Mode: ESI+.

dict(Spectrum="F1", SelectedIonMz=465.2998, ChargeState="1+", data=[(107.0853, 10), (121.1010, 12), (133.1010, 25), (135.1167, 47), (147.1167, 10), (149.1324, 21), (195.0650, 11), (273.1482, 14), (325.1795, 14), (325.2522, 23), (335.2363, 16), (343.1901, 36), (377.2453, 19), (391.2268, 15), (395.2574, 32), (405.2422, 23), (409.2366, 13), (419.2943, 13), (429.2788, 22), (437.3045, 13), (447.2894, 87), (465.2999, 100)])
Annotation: The ion is C30H41O4+. (p = 0.92). RT 3.8 min.
Assigned peaks: 107.0853 C8H11+; 121.1010 C9H13+; 133.1010 C10H13+; 135.1167 C10H15+; 147.1167 C11H15+; 149.1324 C11H17+; 195.0650 C10H11O4+; 273.1482 C17H21O3+; 325.1795 C21H25O3+; 325.2522 C23H33O+; 335.2363 C24H31O+; 343.1901 C21H27O4+; 377.2453 C26H33O2+ (C4H8O2 lost); 391.2268 C26H31O3+ (C4H10O lost); 395.2574 C26H35O3+ (C4H6O lost); 405.2422 C27H33O3+ (C3H8O lost); 409.2366 C26H33O4+ (C4H8 lost); 419.2943 C29H39O2+ (CH2O2 lost); 429.2788 C30H37O2+ (2 H2O lost); 437.3045 C29H41O3+ (CO lost); 447.2894 C30H39O3+ (H2O lost); 465.2999 C30H41O4+ precursor

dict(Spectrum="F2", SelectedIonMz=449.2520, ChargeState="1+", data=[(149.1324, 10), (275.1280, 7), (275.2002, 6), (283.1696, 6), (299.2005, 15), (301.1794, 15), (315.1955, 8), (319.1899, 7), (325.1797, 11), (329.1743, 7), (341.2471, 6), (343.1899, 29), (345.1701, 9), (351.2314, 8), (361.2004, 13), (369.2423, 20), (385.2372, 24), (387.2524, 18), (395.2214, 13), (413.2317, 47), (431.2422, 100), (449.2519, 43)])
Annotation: Ion C25H37O7+, likely [M+H]+ of C25H36O7; structure open. (p = 0.95). RT 3.4 min.
Assigned peaks: 149.1324 C11H17+; 275.1280 C16H19O4+; 275.2002 C18H27O2+; 283.1696 C19H23O2+; 299.2005 C20H27O2+; 301.1794 C19H25O3+; 315.1955 C20H27O3+; 319.1899 C19H27O4+; 329.1743 C20H25O4+; 341.2471 C23H33O2+; 343.1899 C21H27O4+; 345.1701 C20H25O5+; 351.2314 C24H31O2+ (CH6O5 lost); 361.2004 C21H29O5+ (C4H8O2 lost); 369.2423 C24H33O3+ (CH4O4 lost); 385.2372 C24H33O4+ (CH2O2 + H2O lost); 387.2524 C24H35O4+ (CH2O3 lost); 395.2214 C25H31O4+ (3 H2O lost); 413.2317 C25H33O5+ (2 H2O lost); 431.2422 C25H35O6+ (H2O lost); 449.2519 C25H37O7+ precursor

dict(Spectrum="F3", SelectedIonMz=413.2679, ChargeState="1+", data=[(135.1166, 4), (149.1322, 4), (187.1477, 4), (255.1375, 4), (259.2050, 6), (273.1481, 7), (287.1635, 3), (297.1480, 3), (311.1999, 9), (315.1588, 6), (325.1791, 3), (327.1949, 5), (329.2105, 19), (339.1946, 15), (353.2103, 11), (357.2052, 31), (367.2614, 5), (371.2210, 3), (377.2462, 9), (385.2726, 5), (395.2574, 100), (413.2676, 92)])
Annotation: The ion is C26H37O4+. (p = 0.99). RT 3.7 min.
Assigned peaks: 149.1322 C11H17+; 259.2050 C18H27O+; 273.1481 C17H21O3+; 311.1999 C21H27O2+; 315.1588 C19H23O4+ (C7H14 lost); 327.1949 C21H27O3+ (C5H10O lost); 329.2105 C21H29O3+ (C5H8O lost); 339.1946 C22H27O3+ (C4H10O lost); 353.2103 C23H29O3+ (C3H8O lost); 357.2052 C22H29O4+ (C4H8 lost); 367.2614 C25H35O2+ (CH2O2 lost); 377.2462 C26H33O2+ (2 H2O lost); 385.2726 C25H37O3+ (CO lost); 395.2574 C26H35O3+ (H2O lost); 413.2676 C26H37O4+ precursor

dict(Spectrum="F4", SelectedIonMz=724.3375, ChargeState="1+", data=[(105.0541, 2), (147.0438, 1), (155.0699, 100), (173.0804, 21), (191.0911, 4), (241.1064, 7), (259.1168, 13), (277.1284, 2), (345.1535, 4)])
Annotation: Ion C32H54NO17+, likely [M+NH4]+ of C32H50O17; structure open. Likely class: Carboxylic acids and derivatives. (p = 0.98). RT 2.4 min.
Assigned peaks: 155.0699 C8H11O3+; 173.0804 C8H13O4+; 191.0911 C8H15O5+; 241.1064 C12H17O5+; 259.1168 C12H19O6+
Candidates for C32H50O17 [M+NH4]+, with the chance of each: 24% CC(O)CC(=O)OC(C)CC(=O)OC(C)CC(=O)OC(C)CC(=O)OC(C)CC(=O)OC(C)CC(=O)OC(C)CC(=O)OC(C)CC(=O)O (in silico); 76% other

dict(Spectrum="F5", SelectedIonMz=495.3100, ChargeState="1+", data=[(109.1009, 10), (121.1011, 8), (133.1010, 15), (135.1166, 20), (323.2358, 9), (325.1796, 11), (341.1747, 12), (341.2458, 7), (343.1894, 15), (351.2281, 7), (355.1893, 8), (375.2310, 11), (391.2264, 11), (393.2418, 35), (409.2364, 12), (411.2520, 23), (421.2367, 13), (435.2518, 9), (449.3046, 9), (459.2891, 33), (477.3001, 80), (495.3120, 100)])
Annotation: Tentative composition C31H43O5+. This ion alone may not settle the call. (p = 0.65). RT 3.7 min.
Assigned peaks: 109.1009 C8H13+; 121.1011 C9H13+; 133.1010 C10H13+; 135.1166 C10H15+; 323.2358 C23H31O+; 325.1796 C21H25O3+; 341.1747 C21H25O4+; 341.2458 C23H33O2+; 343.1894 C21H27O4+; 355.1893 C22H27O4+; 375.2310 C26H31O2+; 391.2264 C26H31O3+; 393.2418 C26H33O3+; 409.2364 C26H33O4+ (C5H10O lost); 411.2520 C26H35O4+ (C5H8O lost); 421.2367 C27H33O4+ (C4H10O lost); 435.2518 C28H35O4+ (C3H8O lost); 449.3046 C30H41O3+ (CH2O2 lost); 459.2891 C31H39O3+ (2 H2O lost); 477.3001 C31H41O4+ (H2O lost); 495.3120 C31H43O5+ precursor

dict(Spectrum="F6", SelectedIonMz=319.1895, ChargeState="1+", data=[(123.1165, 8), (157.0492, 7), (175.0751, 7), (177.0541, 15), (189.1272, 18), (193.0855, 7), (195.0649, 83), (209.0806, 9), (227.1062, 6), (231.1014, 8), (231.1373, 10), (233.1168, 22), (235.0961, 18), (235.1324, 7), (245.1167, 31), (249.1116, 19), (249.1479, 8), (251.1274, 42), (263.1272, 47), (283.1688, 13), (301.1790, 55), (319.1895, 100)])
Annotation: The ion is C19H27O4+. (p = 1.00). RT 2.9 min.
Assigned peaks: 123.1165 C9H15+; 157.0492 C7H9O4+; 175.0751 C11H11O2+; 177.0541 C10H9O3+; 189.1272 C13H17O+; 193.0855 C11H13O3+; 195.0649 C10H11O4+; 209.0806 C11H13O4+; 231.1014 C14H15O3+ (C5H12O lost); 231.1373 C15H19O2+ (C4H8O2 lost); 233.1168 C14H17O3+ (C5H10O lost); 235.0961 C13H15O4+ (C6H12 lost); 235.1324 C14H19O3+ (C5H8O lost); 245.1167 C15H17O3+ (C4H10O lost); 249.1116 C14H17O4+ (C5H10 lost); 249.1479 C15H21O3+ (C4H6O lost); 251.1274 C14H19O4+ (C5H8 lost); 263.1272 C15H19O4+ (C4H8 lost); 283.1688 C19H23O2+ (2 H2O lost); 301.1790 C19H25O3+ (H2O lost); 319.1895 C19H27O4+ precursor

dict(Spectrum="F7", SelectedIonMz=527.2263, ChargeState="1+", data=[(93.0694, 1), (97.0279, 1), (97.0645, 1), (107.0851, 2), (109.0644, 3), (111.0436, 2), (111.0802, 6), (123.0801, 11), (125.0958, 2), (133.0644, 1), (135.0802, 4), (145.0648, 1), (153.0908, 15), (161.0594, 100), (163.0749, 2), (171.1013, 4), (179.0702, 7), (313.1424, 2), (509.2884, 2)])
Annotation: Formula only (level 4): ion C29H35O9+; adduct uncertain. RT 3.5 min.
Assigned peaks: 111.0802 C7H11O+; 123.0801 C8H11O+; 135.0802 C9H11O+; 153.0908 C9H13O2+; 161.0594 C10H9O2+; 171.1013 C9H15O3+; 179.0702 C10H11O3+

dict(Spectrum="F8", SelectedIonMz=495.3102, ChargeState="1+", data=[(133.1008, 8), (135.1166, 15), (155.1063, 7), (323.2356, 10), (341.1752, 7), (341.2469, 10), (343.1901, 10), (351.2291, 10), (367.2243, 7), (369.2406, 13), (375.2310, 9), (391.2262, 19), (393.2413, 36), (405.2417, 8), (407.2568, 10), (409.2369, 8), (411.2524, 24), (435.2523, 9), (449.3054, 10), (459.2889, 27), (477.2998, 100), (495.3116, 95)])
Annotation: Tentative composition C31H43O5+. This ion alone may not settle the call. (p = 0.72). RT 3.3 min.
Assigned peaks: 133.1008 C10H13+; 135.1166 C10H15+; 155.1063 C9H15O2+; 323.2356 C23H31O+; 341.1752 C21H25O4+; 341.2469 C23H33O2+; 343.1901 C21H27O4+; 367.2243 C24H31O3+; 369.2406 C24H33O3+; 375.2310 C26H31O2+; 391.2262 C26H31O3+; 393.2413 C26H33O3+; 405.2417 C27H33O3+ (C4H10O2 lost); 407.2568 C27H35O3+ (C4H8O2 lost); 409.2369 C26H33O4+ (C5H10O lost); 411.2524 C26H35O4+ (C5H8O lost); 435.2523 C28H35O4+ (C3H8O lost); 449.3054 C30H41O3+ (CH2O2 lost); 459.2889 C31H39O3+ (2 H2O lost); 477.2998 C31H41O4+ (H2O lost); 495.3116 C31H43O5+ precursor

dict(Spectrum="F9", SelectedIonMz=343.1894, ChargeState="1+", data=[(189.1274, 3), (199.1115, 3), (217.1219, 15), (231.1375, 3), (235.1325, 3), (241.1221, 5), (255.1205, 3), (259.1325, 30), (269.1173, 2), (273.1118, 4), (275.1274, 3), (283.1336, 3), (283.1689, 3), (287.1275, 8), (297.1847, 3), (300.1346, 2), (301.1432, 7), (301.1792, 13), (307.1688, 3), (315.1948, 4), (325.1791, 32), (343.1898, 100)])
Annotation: The ion is C21H27O4+. (p = 0.99). RT 3.0 min.
Assigned peaks: 189.1274 C13H17O+; 199.1115 C14H15O+; 217.1219 C14H17O2+; 231.1375 C15H19O2+; 235.1325 C14H19O3+; 241.1221 C16H17O2+; 259.1325 C16H19O3+ (C5H8O lost); 269.1173 C17H17O3+ (C4H10O lost); 273.1118 C16H17O4+ (C5H10 lost); 275.1274 C16H19O4+ (C5H8 lost); 283.1689 C19H23O2+ (C2H4O2 lost); 287.1275 C17H19O4+ (C4H8 lost); 297.1847 C20H25O2+ (CH2O2 lost); 301.1432 C18H21O4+ (C3H6 lost); 301.1792 C19H25O3+ (C2H2O lost); 307.1688 C21H23O2+ (2 H2O lost); 315.1948 C20H27O3+ (CO lost); 325.1791 C21H25O3+ (H2O lost); 343.1898 C21H27O4+ precursor

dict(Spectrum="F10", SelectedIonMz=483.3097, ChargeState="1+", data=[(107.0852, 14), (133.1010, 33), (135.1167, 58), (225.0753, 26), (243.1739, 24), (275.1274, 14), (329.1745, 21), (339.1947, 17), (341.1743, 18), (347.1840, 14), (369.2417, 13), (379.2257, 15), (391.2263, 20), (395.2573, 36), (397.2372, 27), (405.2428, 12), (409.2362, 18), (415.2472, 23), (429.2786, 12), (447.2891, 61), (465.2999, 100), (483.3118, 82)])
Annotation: The ion is C30H43O5+. (p = 1.00). RT 3.8 min.
Assigned peaks: 107.0852 C8H11+; 133.1010 C10H13+; 135.1167 C10H15+; 225.0753 C11H13O5+; 243.1739 C17H23O+; 275.1274 C16H19O4+; 329.1745 C20H25O4+; 339.1947 C22H27O3+; 341.1743 C21H25O4+; 347.1840 C20H27O5+; 369.2417 C24H33O3+; 379.2257 C25H31O3+; 395.2573 C26H35O3+ (C4H8O2 lost); 397.2372 C25H33O4+ (C5H10O lost); 405.2428 C27H33O3+ (C3H10O2 lost); 409.2362 C26H33O4+ (C4H10O lost); 415.2472 C25H35O5+ (C5H8 lost); 429.2786 C30H37O2+ (3 H2O lost); 447.2891 C30H39O3+ (2 H2O lost); 465.2999 C30H41O4+ (H2O lost); 483.3118 C30H43O5+ precursor

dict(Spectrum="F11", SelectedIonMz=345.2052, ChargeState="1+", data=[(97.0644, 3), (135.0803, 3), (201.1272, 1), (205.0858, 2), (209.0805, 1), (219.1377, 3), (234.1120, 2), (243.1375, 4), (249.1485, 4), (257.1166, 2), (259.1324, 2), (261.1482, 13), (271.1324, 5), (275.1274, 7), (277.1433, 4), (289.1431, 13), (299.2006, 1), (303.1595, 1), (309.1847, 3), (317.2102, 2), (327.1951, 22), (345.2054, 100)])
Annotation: The ion is C21H29O4+. (p = 1.00). RT 3.0 min.
Assigned peaks: 97.0644 C6H9O+; 135.0803 C9H11O+; 201.1272 C14H17O+; 205.0858 C12H13O3+; 209.0805 C11H13O4+; 219.1377 C14H19O2+; 243.1375 C16H19O2+; 249.1485 C15H21O3+ (C6H8O lost); 257.1166 C16H17O3+ (C5H12O lost); 259.1324 C16H19O3+ (C5H10O lost); 261.1482 C16H21O3+ (C5H8O lost); 271.1324 C17H19O3+ (C4H10O lost); 275.1274 C16H19O4+ (C5H10 lost); 277.1433 C16H21O4+ (C5H8 lost); 289.1431 C17H21O4+ (C4H8 lost); 299.2006 C20H27O2+ (CH2O2 lost); 303.1595 C18H23O4+ (C3H6 lost); 309.1847 C21H25O2+ (2 H2O lost); 317.2102 C20H29O3+ (CO lost); 327.1951 C21H27O3+ (H2O lost); 345.2054 C21H29O4+ precursor

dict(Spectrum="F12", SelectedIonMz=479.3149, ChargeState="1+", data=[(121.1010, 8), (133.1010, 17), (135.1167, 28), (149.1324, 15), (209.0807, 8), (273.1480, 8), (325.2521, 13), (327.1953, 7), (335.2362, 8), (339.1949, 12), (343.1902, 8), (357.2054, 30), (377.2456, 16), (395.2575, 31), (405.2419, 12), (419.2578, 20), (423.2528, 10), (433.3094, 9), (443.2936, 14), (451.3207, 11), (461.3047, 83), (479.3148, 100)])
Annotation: The ion is C31H43O4+. This ion alone may not settle the call. (p = 0.94). RT 4.0 min.
Assigned peaks: 121.1010 C9H13+; 133.1010 C10H13+; 135.1167 C10H15+; 149.1324 C11H17+; 209.0807 C11H13O4+; 273.1480 C17H21O3+; 325.2521 C23H33O+; 327.1953 C21H27O3+; 335.2362 C24H31O+; 339.1949 C22H27O3+; 343.1902 C21H27O4+; 357.2054 C22H29O4+; 377.2456 C26H33O2+; 395.2575 C26H35O3+ (C5H8O lost); 405.2419 C27H33O3+ (C4H10O lost); 419.2578 C28H35O3+ (C3H8O lost); 423.2528 C27H35O4+ (C4H8 lost); 433.3094 C30H41O2+ (CH2O2 lost); 443.2936 C31H39O2+ (2 H2O lost); 451.3207 C30H43O3+ (CO lost); 461.3047 C31H41O3+ (H2O lost); 479.3148 C31H43O4+ precursor

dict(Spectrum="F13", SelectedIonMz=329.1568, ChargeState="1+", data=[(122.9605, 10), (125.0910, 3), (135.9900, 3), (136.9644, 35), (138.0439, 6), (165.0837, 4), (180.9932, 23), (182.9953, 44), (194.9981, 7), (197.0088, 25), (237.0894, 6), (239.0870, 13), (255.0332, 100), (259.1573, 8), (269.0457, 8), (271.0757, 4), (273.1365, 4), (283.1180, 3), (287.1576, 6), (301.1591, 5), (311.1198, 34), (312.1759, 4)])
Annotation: Unknown. RT 2.9 min.

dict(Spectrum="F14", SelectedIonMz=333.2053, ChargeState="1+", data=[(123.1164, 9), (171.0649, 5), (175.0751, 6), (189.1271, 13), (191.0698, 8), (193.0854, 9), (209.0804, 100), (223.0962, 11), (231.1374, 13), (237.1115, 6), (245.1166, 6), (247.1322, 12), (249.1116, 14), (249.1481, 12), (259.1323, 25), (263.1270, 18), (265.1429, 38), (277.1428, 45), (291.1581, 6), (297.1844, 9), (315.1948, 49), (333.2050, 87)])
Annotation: The ion is C20H29O4+. (p = 1.00). RT 3.1 min.
Assigned peaks: 123.1164 C9H15+; 171.0649 C8H11O4+; 175.0751 C11H11O2+; 189.1271 C13H17O+; 191.0698 C11H11O3+; 193.0854 C11H13O3+; 209.0804 C11H13O4+; 223.0962 C12H15O4+; 231.1374 C15H19O2+; 237.1115 C13H17O4+ (C7H12 lost); 245.1166 C15H17O3+ (C5H12O lost); 247.1322 C15H19O3+ (C5H10O lost); 249.1116 C14H17O4+ (C6H12 lost); 249.1481 C15H21O3+ (C5H8O lost); 259.1323 C16H19O3+ (C4H10O lost); 263.1270 C15H19O4+ (C5H10 lost); 265.1429 C15H21O4+ (C5H8 lost); 277.1428 C16H21O4+ (C4H8 lost); 291.1581 C17H23O4+ (C3H6 lost); 297.1844 C20H25O2+ (2 H2O lost); 315.1948 C20H27O3+ (H2O lost); 333.2050 C20H29O4+ precursor

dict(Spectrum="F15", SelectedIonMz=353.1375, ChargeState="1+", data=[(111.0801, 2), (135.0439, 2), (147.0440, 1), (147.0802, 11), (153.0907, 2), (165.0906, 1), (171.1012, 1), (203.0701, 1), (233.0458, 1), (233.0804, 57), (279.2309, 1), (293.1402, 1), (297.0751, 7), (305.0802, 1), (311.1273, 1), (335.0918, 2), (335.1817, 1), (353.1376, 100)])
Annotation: The ion is C21H21O5+. (p = 0.99). RT 3.8 min.
Assigned peaks: 147.0802 C10H11O+; 233.0804 C13H13O4+; 297.0751 C17H13O5+ (C4H8 lost); 353.1376 C21H21O5+ precursor

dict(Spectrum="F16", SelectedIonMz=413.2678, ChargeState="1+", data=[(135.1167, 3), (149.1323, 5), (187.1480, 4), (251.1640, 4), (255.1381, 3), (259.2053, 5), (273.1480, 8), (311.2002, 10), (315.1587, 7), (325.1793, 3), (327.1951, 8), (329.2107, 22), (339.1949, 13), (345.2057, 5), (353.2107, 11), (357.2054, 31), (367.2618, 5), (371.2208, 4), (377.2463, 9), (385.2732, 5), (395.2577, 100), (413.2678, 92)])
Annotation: The ion is C26H37O4+. (p = 0.99). RT 3.9 min.
Assigned peaks: 149.1323 C11H17+; 187.1480 C14H19+; 251.1640 C15H23O3+; 259.2053 C18H27O+; 273.1480 C17H21O3+; 311.2002 C21H27O2+; 315.1587 C19H23O4+ (C7H14 lost); 327.1951 C21H27O3+ (C5H10O lost); 329.2107 C21H29O3+ (C5H8O lost); 339.1949 C22H27O3+ (C4H10O lost); 345.2057 C21H29O4+ (C5H8 lost); 353.2107 C23H29O3+ (C3H8O lost); 357.2054 C22H29O4+ (C4H8 lost); 367.2618 C25H35O2+ (CH2O2 lost); 377.2463 C26H33O2+ (2 H2O lost); 385.2732 C25H37O3+ (CO lost); 395.2577 C26H35O3+ (H2O lost); 413.2678 C26H37O4+ precursor

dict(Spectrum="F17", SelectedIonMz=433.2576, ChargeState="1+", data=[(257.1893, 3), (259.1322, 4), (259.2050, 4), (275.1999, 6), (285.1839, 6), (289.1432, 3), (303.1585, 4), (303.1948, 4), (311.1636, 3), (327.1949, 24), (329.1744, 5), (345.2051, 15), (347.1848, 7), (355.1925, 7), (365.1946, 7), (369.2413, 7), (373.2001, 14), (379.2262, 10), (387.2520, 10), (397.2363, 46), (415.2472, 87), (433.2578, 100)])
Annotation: The ion is C25H37O6+. (p = 0.99). RT 3.5 min.
Assigned peaks: 259.1322 C16H19O3+; 259.2050 C18H27O+; 275.1999 C18H27O2+; 285.1839 C19H25O2+; 303.1585 C18H23O4+; 303.1948 C19H27O3+; 327.1949 C21H27O3+; 329.1744 C20H25O4+; 345.2051 C21H29O4+ (C4H8O2 lost); 347.1848 C20H27O5+ (C5H10O lost); 365.1946 C20H29O6+ (C5H8 lost); 369.2413 C24H33O3+ (CH2O2 + H2O lost); 373.2001 C22H29O5+ (C3H8O lost); 379.2262 C25H31O3+ (3 H2O lost); 387.2520 C24H35O4+ (CH2O2 lost); 397.2363 C25H33O4+ (2 H2O lost); 415.2472 C25H35O5+ (H2O lost); 433.2578 C25H37O6+ precursor

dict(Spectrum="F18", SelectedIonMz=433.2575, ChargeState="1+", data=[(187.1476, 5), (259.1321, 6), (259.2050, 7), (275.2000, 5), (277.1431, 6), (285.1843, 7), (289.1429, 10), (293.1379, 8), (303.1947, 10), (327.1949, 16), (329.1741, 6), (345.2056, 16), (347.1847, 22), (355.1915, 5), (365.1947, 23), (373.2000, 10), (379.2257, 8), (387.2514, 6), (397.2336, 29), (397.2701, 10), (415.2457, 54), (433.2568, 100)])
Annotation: Ion C25H37O6+, likely [M+H]+ of C25H36O6; structure open. (p = 0.92). RT 3.6 min.
Assigned peaks: 187.1476 C14H19+; 259.1321 C16H19O3+; 259.2050 C18H27O+; 275.2000 C18H27O2+; 277.1431 C16H21O4+; 285.1843 C19H25O2+; 289.1429 C17H21O4+; 293.1379 C16H21O5+; 303.1947 C19H27O3+; 327.1949 C21H27O3+; 329.1741 C20H25O4+; 345.2056 C21H29O4+ (C4H8O2 lost); 347.1847 C20H27O5+ (C5H10O lost); 365.1947 C20H29O6+ (C5H8 lost); 373.2000 C22H29O5+ (C3H8O lost); 379.2257 C25H31O3+ (3 H2O lost); 387.2514 C24H35O4+ (CH2O2 lost); 415.2457 C25H35O5+ (H2O lost); 433.2568 C25H37O6+ precursor
Candidates for C25H36O6 [M+H]+, with the chance of each: 24% Colupdox a, CC(C)=CCC12CC(C(C)(C)O)OC1=C(CC1OC1(C)C)C(O)=C(C(=O)C(C)C)C2=O; 76% other

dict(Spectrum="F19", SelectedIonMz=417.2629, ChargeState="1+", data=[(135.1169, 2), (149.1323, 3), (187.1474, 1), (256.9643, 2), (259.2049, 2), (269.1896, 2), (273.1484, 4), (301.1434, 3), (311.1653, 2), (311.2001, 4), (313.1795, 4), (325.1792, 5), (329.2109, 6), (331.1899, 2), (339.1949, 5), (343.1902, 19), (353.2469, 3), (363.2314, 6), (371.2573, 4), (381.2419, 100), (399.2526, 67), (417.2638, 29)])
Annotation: Ion C25H37O5+, likely [M+H]+ of C25H36O5; structure open. (p = 0.95). RT 3.4 min.
Assigned peaks: 329.2109 C21H29O3+ (C4H8O2 lost); 339.1949 C22H27O3+ (C3H10O2 lost); 343.1902 C21H27O4+ (C4H10O lost); 363.2314 C25H31O2+ (3 H2O lost); 381.2419 C25H33O3+ (2 H2O lost); 399.2526 C25H35O4+ (H2O lost); 417.2638 C25H37O5+ precursor
Candidates for C25H36O5 [M+H]+, with the chance of each: 31% CC(C)=CCC12CC3C(CC(C(C)(C)O)C3(C)C)(C(=O)C(C(=O)C(C)C)C1=O)C2=O; 3% Bipolarin D, CC(C)=CC1CC(C)C2(CCC3(C)CC4C(C(=O)CC4(C)O)C(C(=O)O)=CCC32)O1; 66% other

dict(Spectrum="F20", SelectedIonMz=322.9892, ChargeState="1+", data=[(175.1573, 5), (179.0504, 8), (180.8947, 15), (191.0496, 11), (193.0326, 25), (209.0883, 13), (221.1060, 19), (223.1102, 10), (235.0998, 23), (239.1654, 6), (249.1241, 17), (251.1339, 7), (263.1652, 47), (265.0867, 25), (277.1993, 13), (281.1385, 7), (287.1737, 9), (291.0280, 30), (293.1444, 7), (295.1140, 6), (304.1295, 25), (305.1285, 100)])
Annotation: Unassigned. RT 2.8 min.

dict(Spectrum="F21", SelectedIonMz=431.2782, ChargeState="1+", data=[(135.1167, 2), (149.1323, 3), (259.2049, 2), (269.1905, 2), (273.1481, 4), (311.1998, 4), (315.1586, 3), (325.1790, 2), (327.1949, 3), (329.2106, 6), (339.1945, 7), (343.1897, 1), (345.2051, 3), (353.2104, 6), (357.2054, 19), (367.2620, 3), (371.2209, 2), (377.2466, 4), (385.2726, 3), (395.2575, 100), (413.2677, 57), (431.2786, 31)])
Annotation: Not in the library, but it fragments like a known compound (CC1CC2OC3(OC2C(C)(C)O)C1C1(C)CCC24CC25CCC(O)C(C)(C)C5CC=C4C1(C)C3O) offset by -56.0626 = -C4H8. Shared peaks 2, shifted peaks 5. Formula C26H38O5, [M+H]+. The formula is firmer than the structure. RT 3.8 min.
Assigned peaks: 259.2049 C18H27O+; 367.2620 C25H35O2+ (CH2O2 + H2O lost); 377.2466 C26H33O2+ (3 H2O lost); 395.2575 C26H35O3+ (2 H2O lost); 413.2677 C26H37O4+ (H2O lost); 431.2786 C26H39O5+ precursor

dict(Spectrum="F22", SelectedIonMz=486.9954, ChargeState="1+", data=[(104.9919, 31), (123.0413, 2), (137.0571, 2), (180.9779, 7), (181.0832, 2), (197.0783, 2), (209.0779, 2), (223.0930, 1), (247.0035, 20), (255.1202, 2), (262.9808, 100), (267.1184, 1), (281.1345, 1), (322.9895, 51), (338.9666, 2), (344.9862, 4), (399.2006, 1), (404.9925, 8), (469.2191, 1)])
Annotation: Unknown. RT 2.6 min.

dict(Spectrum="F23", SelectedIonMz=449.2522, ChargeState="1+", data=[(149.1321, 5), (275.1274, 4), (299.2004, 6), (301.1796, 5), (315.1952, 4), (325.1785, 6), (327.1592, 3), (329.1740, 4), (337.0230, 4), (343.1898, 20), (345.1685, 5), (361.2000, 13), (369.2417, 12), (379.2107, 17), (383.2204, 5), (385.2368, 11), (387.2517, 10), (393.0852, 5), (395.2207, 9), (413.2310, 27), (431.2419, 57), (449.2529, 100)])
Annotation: Ion C25H37O7+, likely [M+H]+ of C25H36O7; structure open. (p = 0.93). RT 3.2 min.
Assigned peaks: 149.1321 C11H17+; 275.1274 C16H19O4+; 299.2004 C20H27O2+; 301.1796 C19H25O3+; 315.1952 C20H27O3+; 329.1740 C20H25O4+; 343.1898 C21H27O4+; 345.1685 C20H25O5+; 361.2000 C21H29O5+ (C4H8O2 lost); 369.2417 C24H33O3+ (CH4O4 lost); 379.2107 C21H31O6+ (C4H6O lost); 383.2204 C24H31O4+ (CH6O3 lost); 385.2368 C24H33O4+ (CH2O2 + H2O lost); 387.2517 C24H35O4+ (CH2O3 lost); 395.2207 C25H31O4+ (3 H2O lost); 413.2310 C25H33O5+ (2 H2O lost); 431.2419 C25H35O6+ (H2O lost); 449.2529 C25H37O7+ precursor

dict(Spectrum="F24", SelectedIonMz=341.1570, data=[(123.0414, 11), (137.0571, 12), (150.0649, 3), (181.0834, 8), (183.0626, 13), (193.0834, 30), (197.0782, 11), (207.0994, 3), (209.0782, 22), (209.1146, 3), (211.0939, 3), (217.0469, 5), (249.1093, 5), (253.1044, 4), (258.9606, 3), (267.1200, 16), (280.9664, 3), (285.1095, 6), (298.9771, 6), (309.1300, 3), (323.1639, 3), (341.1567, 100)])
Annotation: Not annotated. RT 2.8 min.

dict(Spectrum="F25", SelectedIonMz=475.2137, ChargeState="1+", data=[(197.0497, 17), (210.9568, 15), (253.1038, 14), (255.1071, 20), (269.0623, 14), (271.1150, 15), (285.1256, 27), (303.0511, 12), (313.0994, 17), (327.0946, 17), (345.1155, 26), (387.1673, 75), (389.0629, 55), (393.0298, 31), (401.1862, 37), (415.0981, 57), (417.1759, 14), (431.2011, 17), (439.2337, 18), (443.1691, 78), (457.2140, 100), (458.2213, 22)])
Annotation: Unassigned. RT 2.6 min.

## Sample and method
Source given for the study: soil microbial community
Instrument: LTQ Orbitrap Velos Pro
Study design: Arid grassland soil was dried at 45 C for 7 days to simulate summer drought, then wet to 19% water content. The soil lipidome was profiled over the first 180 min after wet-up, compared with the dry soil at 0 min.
Time: 90 min after wet-up
Material: arid grassland soil
Method: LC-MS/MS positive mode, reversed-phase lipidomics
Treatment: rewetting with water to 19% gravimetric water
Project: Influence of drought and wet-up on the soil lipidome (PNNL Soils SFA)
